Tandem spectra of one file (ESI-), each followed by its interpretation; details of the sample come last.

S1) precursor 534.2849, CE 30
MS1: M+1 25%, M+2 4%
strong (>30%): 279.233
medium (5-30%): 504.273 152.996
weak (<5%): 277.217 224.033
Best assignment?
Composition C23H46NNaO9P-; not identified further. Another ion of the same compound would help confirm this. Confidence 0.95. RT 1.8 min.
Fragment ions: 279.233 C18H31O2-; 504.273 C22H44NNaO8P-

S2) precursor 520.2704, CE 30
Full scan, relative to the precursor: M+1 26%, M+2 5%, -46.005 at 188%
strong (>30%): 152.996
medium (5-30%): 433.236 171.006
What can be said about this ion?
Composition C24H43NO9P-; not identified further. Likely class: Glycerophospholipids. Confidence 1.00. RT 1.8 min.
Fragment ions: 152.996 C3H6O5P-; 171.006 C3H8O6P-; 433.236 C21H38O7P-

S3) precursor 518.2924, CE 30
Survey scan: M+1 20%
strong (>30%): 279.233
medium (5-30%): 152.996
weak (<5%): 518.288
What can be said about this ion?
C25H45NO8P-; most likely C25H46NO8P as [M-H]-. No structure assigned. Likely class: Glycerophospholipids. Confidence 0.97. RT 1.9 min.
Chance of each structure for C25H46NO8P [M-H]-: CCCCCC=CCC=CCCCCCCCC(=O)OCC(O)COP(=O)(O)OCCNC(C)=O (42%); CCCCCC=CCC=CCCCCCCCC(=O)OC(CO)COP(=O)(O)OCCNC(C)=O (in silico) (4%); not listed (54%)
Fragment ions: 152.996 C3H6O5P-; 279.233 C18H31O2-; 518.288 C25H45NO8P- (precursor)

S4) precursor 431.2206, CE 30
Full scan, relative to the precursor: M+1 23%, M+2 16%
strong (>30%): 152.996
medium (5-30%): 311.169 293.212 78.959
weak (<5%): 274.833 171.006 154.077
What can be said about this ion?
Lipid LPA 18:3 (C21H37O7P, [M-H]-); chains and positions are not fixed. Confidence 0.94. RT 1.7 min.
Fragment ions: 78.959 O3P-; 152.996 C3H6O5P-; 293.212 C18H29O3-

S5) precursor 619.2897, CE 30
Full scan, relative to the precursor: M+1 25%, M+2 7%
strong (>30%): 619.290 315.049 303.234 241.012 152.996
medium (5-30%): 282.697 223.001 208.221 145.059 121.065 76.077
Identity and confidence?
Level 3: LPI 20:4 | C29H49O12P | [M-H]-. RT 1.6 min.
Fragment ions: 152.996 C3H6O5P-; 223.001 C6H8O7P-; 241.012 C6H10O8P-; 303.234 C20H31O2-; 315.049 C9H16O10P-; 619.290 C29H48O12P- (precursor)

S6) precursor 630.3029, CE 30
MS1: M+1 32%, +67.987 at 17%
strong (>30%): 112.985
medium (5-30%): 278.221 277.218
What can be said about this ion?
Composition C28H50NNaO11P-; not identified further. Another ion of the same compound would help confirm this. Confidence 0.98. RT 1.7 min.
Fragment ions: 112.985 C2H2NaO4-; 277.218 C18H29O2-

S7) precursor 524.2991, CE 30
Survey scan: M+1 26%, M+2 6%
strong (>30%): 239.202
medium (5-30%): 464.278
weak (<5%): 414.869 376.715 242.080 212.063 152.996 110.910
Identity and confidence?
lysophosphatidylcholine; LPC 15:1; C23H46NO7P; [M+HCOO]-. RT 1.9 min.
Fragment ions: 239.202 C15H27O2-; 464.278 C22H43NO7P-

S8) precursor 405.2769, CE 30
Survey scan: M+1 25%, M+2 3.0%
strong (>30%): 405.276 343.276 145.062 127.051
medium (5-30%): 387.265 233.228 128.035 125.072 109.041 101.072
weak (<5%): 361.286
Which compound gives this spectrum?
Composition C23H37N2O4-; not identified further. Likely class: Carboxylic acids and derivatives. Confidence 1.00. RT 1.9 min.
Fragment ions: 101.072 C4H9N2O-; 109.041 C5H5N2O-; 125.072 C6H9N2O-; 127.051 C5H7N2O2-; 128.035 C5H6NO3-; 145.062 C5H9N2O3-; 233.228 C17H29-; 343.276 C22H35N2O-; 361.286 C22H37N2O2-; 387.265 C23H35N2O3-; 405.276 C23H37N2O4- (precursor)

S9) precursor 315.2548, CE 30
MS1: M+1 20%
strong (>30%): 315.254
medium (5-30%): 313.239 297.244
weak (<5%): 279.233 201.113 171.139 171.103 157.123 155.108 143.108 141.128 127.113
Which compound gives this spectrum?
Putatively 9,10-Dihydroxystearic acid (C18H36O4, [M-H]-): CCCCCCCCC(O)C(O)CCCCCCCC(=O)O In shorthand, FA 18:0;O2. Branching and double-bond position are not determined by this spectrum. (Fatty Acyls). RT 1.8 min.
Fragment ions: 127.113 C8H15O-; 141.128 C9H17O-; 155.108 C9H15O2-; 171.103 C9H15O3-; 171.139 C10H19O2-; 201.113 C10H17O4-; 279.233 C18H31O2-; 297.244 C18H33O3-; 315.254 C18H35O4- (precursor)

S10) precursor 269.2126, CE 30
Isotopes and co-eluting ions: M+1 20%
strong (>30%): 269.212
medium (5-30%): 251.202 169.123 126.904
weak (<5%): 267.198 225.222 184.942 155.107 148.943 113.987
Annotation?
Composition C16H29O3-; not identified further. Likely class: Fatty Acyls. Confidence 1.00. RT 1.6 min.
Fragment ions: 155.107 C9H15O2-; 169.123 C10H17O2-; 225.222 C15H29O-; 251.202 C16H27O2-; 269.212 C16H29O3- (precursor)

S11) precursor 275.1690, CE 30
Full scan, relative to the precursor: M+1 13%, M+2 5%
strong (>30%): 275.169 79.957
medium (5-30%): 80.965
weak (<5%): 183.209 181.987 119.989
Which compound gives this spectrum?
C14H27O3S-; most likely C14H28O3S as [M-H]-. No structure assigned. Likely class: Organic sulfonic acids and derivatives. Confidence 1.00. RT 1.6 min.
Chance of each structure for C14H28O3S [M-H]-: tetradec-1-ene-1-sulfonic acid, CCCCCCCCCCCCC=CS(=O)(=O)O (44%); not listed (56%)
Fragment ions: 80.965 HO3S-; 275.169 C14H27O3S- (precursor)

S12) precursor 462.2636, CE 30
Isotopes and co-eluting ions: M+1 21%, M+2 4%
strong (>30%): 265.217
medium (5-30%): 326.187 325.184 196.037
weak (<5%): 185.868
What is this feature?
lysophosphatidylethanolamine; LPE 17:2; C22H42NO7P; [M-H]-. RT 2.0 min.
Fragment ions: 196.037 C5H11NO5P-; 265.217 C17H29O2-

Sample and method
Source: Helicoverpa armigera
Acquired on: Thermo Fusion Tribrid Orbitrap
Material: whole larvae
Method: negative mode
Treatment: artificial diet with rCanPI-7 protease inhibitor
Medium: artificial diet
Time: late response (48 h)
Sample: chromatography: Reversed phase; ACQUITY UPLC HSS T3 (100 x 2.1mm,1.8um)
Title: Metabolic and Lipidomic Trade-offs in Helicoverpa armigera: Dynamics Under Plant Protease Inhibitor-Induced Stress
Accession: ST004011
